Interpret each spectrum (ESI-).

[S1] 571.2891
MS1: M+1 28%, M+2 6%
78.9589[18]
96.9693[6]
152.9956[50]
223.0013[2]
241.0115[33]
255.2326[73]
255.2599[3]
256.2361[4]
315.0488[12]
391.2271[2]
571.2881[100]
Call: LPI 16:0, C25H49O12P, [M-H]-; lysophosphatidylinositol by its class-specific fragments. Retention 13.6 min. CE 30.
Assigned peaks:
571.2881 C25H48O12P- precursor
315.0488 C9H16O10P-
255.2326 C16H31O2-
241.0115 C6H10O8P-
152.9956 C3H6O5P-
96.9693 H2O4P-
78.9589 O3P-

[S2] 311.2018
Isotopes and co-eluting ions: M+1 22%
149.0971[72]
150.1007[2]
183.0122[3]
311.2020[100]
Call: Ion C21H27O2-, likely [M-H]- of C21H28O2; structure open. Class: Benzene and substituted derivatives. Retention 13.8 min. CE 30.
Assigned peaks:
311.2020 C21H27O2- precursor
149.0971 C10H13O-
Ranked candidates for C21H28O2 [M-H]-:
4-tert-butyl-2-[(5-tert-butyl-2-hydroxyphenyl)methyl]phenol, CC(C)(C)c1ccc(O)c(Cc2cc(C(C)(C)C)ccc2O)c1 0.13
Cc1ccc(C(C)C)c(O)c1Cc1c(C)ccc(C(C)C)c1O 0.09
2-tert-butyl-6-[(3-tert-butyl-2-hydroxyphenyl)methyl]phenol, CC(C)(C)c1cccc(Cc2cccc(C(C)(C)C)c2O)c1O 0.05
4-butan-2-yl-2-[(5-butan-2-yl-2-hydroxyphenyl)methyl]phenol, CCC(C)c1ccc(O)c(Cc2cc(C(C)CC)ccc2O)c1 0.04
Cc1cc(Cc2cc(C)c(C(C)C)cc2O)c(O)cc1C(C)C 0.03
other 0.66

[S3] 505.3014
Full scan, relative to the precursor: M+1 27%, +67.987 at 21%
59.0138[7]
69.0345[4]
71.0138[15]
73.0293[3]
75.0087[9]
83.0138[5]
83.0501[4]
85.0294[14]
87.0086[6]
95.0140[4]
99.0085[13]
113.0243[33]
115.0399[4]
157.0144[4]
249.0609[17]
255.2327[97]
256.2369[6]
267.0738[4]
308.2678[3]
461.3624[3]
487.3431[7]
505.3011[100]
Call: Ion C25H45O10-, likely [M-H]- of C25H46O10; structure open. Class: Fatty Acyls. Retention 13.6 min. CE 30.
Assigned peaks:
505.3011 C25H45O10- precursor
255.2327 C16H31O2-
249.0609 C9H13O8-
157.0144 C6H5O5-
115.0399 C5H7O3-
113.0243 C5H5O3-
99.0085 C4H3O3-
95.0140 C5H3O2-
87.0086 C3H3O3-
85.0294 C4H5O2-
83.0138 C4H3O2-
75.0087 C2H3O3-
71.0138 C3H3O2-
59.0138 C2H3O2-
Ranked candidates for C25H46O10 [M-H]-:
CCCCCCCCCCCCCCCC(=O)OCC(O)COC1OC(C(=O)O)C(O)C(O)C1O (in silico) 0.09
CCCCCCCCCCCCCCCC(=O)OCC(CO)OC1OC(C(=O)O)C(O)C(O)C1O (in silico) 0.05
other 0.86

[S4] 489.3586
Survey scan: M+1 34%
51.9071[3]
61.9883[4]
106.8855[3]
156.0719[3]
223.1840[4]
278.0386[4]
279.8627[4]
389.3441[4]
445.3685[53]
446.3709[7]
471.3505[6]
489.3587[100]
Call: Composition C30H49O5-; not identified further. Retention 14.0 min. CE 30.
Assigned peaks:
489.3587 C30H49O5- precursor
445.3685 C29H49O3- loss of CO2
389.3441 C26H45O2-
Ranked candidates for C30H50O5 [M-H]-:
CC(C)C1CCC2(CO)CCC3(C)C(CCC4C(C)(CC(=O)O)C(C(C)(C)C(=O)O)CCC43C)C12 0.13
CCC1CC(=O)C(C)(CC(CC(=O)O)C(=O)O)C2CCC3(C)C(C(C)CCCC(C)C)CCC3C12 0.03
other 0.84

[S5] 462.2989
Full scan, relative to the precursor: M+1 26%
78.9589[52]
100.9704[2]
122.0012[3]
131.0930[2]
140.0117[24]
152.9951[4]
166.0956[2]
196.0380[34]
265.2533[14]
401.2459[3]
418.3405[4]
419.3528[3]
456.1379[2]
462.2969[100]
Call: Composition C23H45NO6P-; not identified further. Class: Glycerophospholipids. Retention 13.7 min. CE 30.
Assigned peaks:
462.2969 C23H45NO6P- precursor
401.2459 C21H38O5P- loss of C2H7NO
265.2533 C18H33O-
196.0380 C5H11NO5P-
152.9951 C3H6O5P-
140.0117 C2H7NO4P-
122.0012 C2H5NO3P-
78.9589 O3P-

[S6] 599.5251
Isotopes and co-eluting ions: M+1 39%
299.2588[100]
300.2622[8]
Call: Composition C36H71O6-; not identified further. Class: Fatty Acyls. Retention 13.9 min. CE 30.
Assigned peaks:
299.2588 C18H35O3-

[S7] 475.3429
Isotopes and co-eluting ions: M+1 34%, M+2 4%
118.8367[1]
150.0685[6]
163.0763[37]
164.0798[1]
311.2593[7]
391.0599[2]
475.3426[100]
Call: Ion C29H47O5-, likely [M-H]- of C29H48O5; structure open. Retention 13.9 min. CE 30.
Assigned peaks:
475.3426 C29H47O5- precursor
311.2593 C19H35O3-
163.0763 C10H11O2-
150.0685 C9H10O2-•
Ranked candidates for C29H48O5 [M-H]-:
CC1=C(C)C(=O)C(CCC(C)(O)CCCC(C)CCCC(C)CCCC(C)C(=O)O)=C(C)C1=O 0.17
Cc1c(C)c2c(c(C)c1O)CCC(C)(CCCC(C)CCCC(C)(O)CCCC(C)C(=O)O)O2 (in silico) 0.09
other 0.74

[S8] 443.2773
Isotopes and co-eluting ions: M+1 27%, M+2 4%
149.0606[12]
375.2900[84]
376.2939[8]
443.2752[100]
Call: Composition C25H40NaO5-; not identified further. This ion alone may not settle the call. Retention 14.0 min. CE 30.
Assigned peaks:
443.2752 C25H40NaO5- precursor
375.2900 C24H39O3- loss of CHNaO2
149.0606 C9H9O2-

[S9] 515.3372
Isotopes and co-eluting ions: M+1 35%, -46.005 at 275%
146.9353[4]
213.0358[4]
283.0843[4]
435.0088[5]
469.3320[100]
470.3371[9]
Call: Composition C31H47O6-; not identified further. Class: Prenol lipids. Retention 14.0 min. CE 30.
Assigned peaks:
469.3320 C30H45O4- loss of CH2O2

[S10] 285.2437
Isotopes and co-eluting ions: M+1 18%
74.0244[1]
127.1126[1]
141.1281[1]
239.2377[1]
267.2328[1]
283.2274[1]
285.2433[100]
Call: Composition C17H33O3-; not identified further. Class: Fatty Acyls. Retention 13.6 min. CE 30.
Assigned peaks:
285.2433 C17H33O3- precursor
267.2328 C17H31O2- loss of H2O
239.2377 C16H31O- loss of CH2O2
141.1281 C9H17O-
127.1126 C8H15O-

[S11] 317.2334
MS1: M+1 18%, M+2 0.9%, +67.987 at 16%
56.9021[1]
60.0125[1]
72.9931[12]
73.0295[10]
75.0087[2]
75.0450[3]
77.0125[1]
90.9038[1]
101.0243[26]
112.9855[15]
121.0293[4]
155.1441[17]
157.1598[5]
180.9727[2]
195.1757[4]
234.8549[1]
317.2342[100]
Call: Ion C17H33O5-, likely [M-H]- of C17H34O5; structure open. Class: Carboxylic acids and derivatives. Retention 13.8 min. CE 30.
Assigned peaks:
317.2342 C17H33O5- precursor
195.1757 C13H23O-
157.1598 C10H21O-
155.1441 C10H19O-
121.0293 C7H5O2-
101.0243 C4H5O3-
75.0450 C3H7O2-
75.0087 C2H3O3-
73.0295 C3H5O2-
72.9931 C2HO3-
Ranked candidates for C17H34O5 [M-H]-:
CCCCCCCCCCOCCCOCCOCC(=O)O (in silico) 0.16
other 0.84

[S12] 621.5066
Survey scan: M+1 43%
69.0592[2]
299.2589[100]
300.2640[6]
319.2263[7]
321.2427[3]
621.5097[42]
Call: Composition C36H70NaO6-; not identified further. This ion alone may not settle the call. Retention 14.0 min. CE 30.
Assigned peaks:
621.5097 C36H70NaO6- precursor
299.2589 C18H35O3-

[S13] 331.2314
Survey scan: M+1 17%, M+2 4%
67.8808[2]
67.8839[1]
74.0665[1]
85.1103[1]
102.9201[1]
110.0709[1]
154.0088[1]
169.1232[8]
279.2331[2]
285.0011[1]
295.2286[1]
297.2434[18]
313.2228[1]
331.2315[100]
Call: Ion C18H35O3S-, likely [M-H]- of C18H36O3S; structure open. Class: Fatty Acyls. Retention 13.8 min. CE 30.
Assigned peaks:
331.2315 C18H35O3S- precursor
297.2434 C18H33O3- loss of H2S
295.2286 C18H31O3- loss of H4S
279.2331 C18H31O2- loss of H4OS
169.1232 C10H17O2-

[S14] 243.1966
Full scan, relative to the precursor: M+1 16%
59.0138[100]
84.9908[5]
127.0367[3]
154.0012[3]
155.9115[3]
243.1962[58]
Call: Ion C14H27O3-, likely [M-H]- of C14H28O3; structure open. Retention 13.5 min. CE 30.
Assigned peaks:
243.1962 C14H27O3- precursor
59.0138 C2H3O2-
Ranked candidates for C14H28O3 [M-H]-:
hydroxytetradecanoate, CCCCCCCCCCCC(O)CC(=O)O 0.41
other 0.59

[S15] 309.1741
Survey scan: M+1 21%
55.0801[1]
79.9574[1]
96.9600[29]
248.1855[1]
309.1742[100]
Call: Ion C14H29O5S-, likely [M-H]- of C14H30O5S; structure open. Retention 14.0 min. CE 30.
Assigned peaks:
309.1742 C14H29O5S- precursor
96.9600 HO4S-
Ranked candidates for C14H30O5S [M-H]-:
O=S(=O)(O)OCCCCCCCCCCCCCCO (in silico) 0.11
2-hydroxytetradecyl hydrogen sulfate, CCCCCCCCCCCCC(O)COS(=O)(=O)O 0.09
C12-ae1s (tentative), CCCCCCCCCCCCOCCOS(=O)(=O)O 0.08
other 0.72

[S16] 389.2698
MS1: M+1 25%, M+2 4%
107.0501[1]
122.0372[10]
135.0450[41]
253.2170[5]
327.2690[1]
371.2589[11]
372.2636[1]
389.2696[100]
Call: Composition C24H37O4-; not identified further. Retention 14.0 min. CE 30.
Assigned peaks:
389.2696 C24H37O4- precursor
371.2589 C24H35O3- loss of H2O
253.2170 C16H29O2-
135.0450 C8H7O2-
122.0372 C7H6O2-•

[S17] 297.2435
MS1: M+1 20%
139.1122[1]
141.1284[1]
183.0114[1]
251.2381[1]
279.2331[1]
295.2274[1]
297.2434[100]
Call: Composition C18H33O3-; not identified further. Retention 13.5 min. CE 30.
Assigned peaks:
297.2434 C18H33O3- precursor
279.2331 C18H31O2- loss of H2O
251.2381 C17H31O- loss of CH2O2
141.1284 C9H17O-
139.1122 C9H15O-

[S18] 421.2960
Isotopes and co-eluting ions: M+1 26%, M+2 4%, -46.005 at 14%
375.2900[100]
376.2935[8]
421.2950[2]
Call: Composition C25H41O5-; not identified further. Retention 13.9 min. CE 30.
Assigned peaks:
421.2950 C25H41O5- precursor
375.2900 C24H39O3- loss of CH2O2

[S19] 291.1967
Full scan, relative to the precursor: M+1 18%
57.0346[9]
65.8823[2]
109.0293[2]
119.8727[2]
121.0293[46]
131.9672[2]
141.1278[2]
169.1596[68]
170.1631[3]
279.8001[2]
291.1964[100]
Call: Composition C18H27O3-; not identified further. Retention 13.5 min. CE 30.
Assigned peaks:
291.1964 C18H27O3- precursor
169.1596 C11H21O-
121.0293 C7H5O2-
57.0346 C3H5O-

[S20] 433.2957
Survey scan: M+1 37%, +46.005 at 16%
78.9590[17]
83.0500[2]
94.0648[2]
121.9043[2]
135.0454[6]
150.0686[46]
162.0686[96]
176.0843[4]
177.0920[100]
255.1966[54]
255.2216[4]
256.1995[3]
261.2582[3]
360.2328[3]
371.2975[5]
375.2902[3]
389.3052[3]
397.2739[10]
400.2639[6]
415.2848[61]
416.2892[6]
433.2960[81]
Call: Composition C26H41O5-; not identified further. Retention 14.0 min. CE 30.
Assigned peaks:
433.2960 C26H41O5- precursor
415.2848 C26H39O4- loss of H2O
397.2739 C26H37O3- loss of 2 H2O
255.1966 C15H27O3-
177.0920 C11H13O2-
162.0686 C10H10O2-•
150.0686 C9H10O2-•
135.0454 C8H7O2-

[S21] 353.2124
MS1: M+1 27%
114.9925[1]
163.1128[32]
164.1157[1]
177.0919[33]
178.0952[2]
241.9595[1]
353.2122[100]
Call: Ion C23H29O3-, likely [M-H]- of C23H30O3; structure open. Retention 13.9 min. CE 30.
Assigned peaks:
353.2122 C23H29O3- precursor
177.0919 C11H13O2-
163.1128 C11H15O-
Ranked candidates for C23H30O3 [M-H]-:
Cc1cc(Cc2cc(C)cc(C(C)(C)C=O)c2O)c(O)c(C(C)(C)C)c1 (in silico) 0.10
Cc1cc(C(C)(C)C)cc(Cc2cc(C(C)(C)C)cc(C=O)c2O)c1O 0.09
Cc1cc(Cc2cc(C=O)cc(C(C)(C)C)c2O)c(O)c(C(C)(C)C)c1 (in silico) 0.04
bis(3-tert-butyl-2-hydroxy-5-methylphenyl)methanone, Cc1cc(C(=O)c2cc(C)cc(C(C)(C)C)c2O)c(O)c(C(C)(C)C)c1 0.03
other 0.74

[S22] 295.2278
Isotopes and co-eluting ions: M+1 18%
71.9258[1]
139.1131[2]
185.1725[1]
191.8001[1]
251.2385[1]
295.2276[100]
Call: Composition C18H31O3-; not identified further. Retention 13.8 min. CE 30.
Assigned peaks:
295.2276 C18H31O3- precursor
251.2385 C17H31O- loss of CO2
139.1131 C9H15O-

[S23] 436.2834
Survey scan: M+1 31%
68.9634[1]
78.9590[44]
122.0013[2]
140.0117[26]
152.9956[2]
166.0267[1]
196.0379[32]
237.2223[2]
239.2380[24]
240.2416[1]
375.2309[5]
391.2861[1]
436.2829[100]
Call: Composition C21H43NO6P-; not identified further. Class: Glycerophospholipids. Retention 13.5 min. CE 30.
Assigned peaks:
436.2829 C21H43NO6P- precursor
375.2309 C19H36O5P- loss of C2H7NO
239.2380 C16H31O-
196.0379 C5H11NO5P-
152.9956 C3H6O5P-
140.0117 C2H7NO4P-
122.0013 C2H5NO3P-
78.9590 O3P-

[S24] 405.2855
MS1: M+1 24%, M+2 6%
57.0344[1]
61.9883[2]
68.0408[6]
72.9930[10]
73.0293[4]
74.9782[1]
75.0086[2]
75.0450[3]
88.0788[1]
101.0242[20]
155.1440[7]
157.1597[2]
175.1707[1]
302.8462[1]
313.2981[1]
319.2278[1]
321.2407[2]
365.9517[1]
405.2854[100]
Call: Ion C21H41O7-, likely [M-H]- of C21H42O7; structure open. Retention 13.9 min. CE 30.
Assigned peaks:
405.2854 C21H41O7- precursor
319.2278 C20H31O3- loss of CH10O4
175.1707 C10H23O2-
157.1597 C10H21O-
155.1440 C10H19O-
101.0242 C4H5O3-
75.0450 C3H7O2-
75.0086 C2H3O3-
73.0293 C3H5O2-
72.9930 C2HO3-
57.0344 C3H5O-
Ranked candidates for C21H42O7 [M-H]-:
CCCCCCCCCCCOCCOCCOCCOCCOCC(=O)O 0.25
CCCCCCCCCCOCCCOCCOCCOCCOCC(=O)O (in silico) 0.13
other 0.62

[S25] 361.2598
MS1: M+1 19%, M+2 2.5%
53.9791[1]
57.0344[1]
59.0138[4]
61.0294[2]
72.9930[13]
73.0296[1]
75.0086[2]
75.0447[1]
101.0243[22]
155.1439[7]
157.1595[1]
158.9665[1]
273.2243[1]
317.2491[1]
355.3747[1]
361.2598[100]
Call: Ion C19H37O6-, likely [M-H]- of C19H38O6; structure open. Retention 13.8 min. CE 30.
Assigned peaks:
361.2598 C19H37O6- precursor
157.1595 C10H21O-
155.1439 C10H19O-
101.0243 C4H5O3-
75.0086 C2H3O3-
73.0296 C3H5O2-
72.9930 C2HO3-
61.0294 C2H5O2-
59.0138 C2H3O2-
57.0344 C3H5O-
Ranked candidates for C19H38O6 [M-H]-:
2-[2-[2-(2-undecoxyethoxy)ethoxy]ethoxy]acetic acid, CCCCCCCCCCCOCCOCCOCCOCC(=O)O 0.15
CCCCCCCCCCOCCCOCCOCCOCC(=O)O (in silico) 0.14
other 0.71

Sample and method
Acquired on: Thermo Scientific Q Exactive Plus
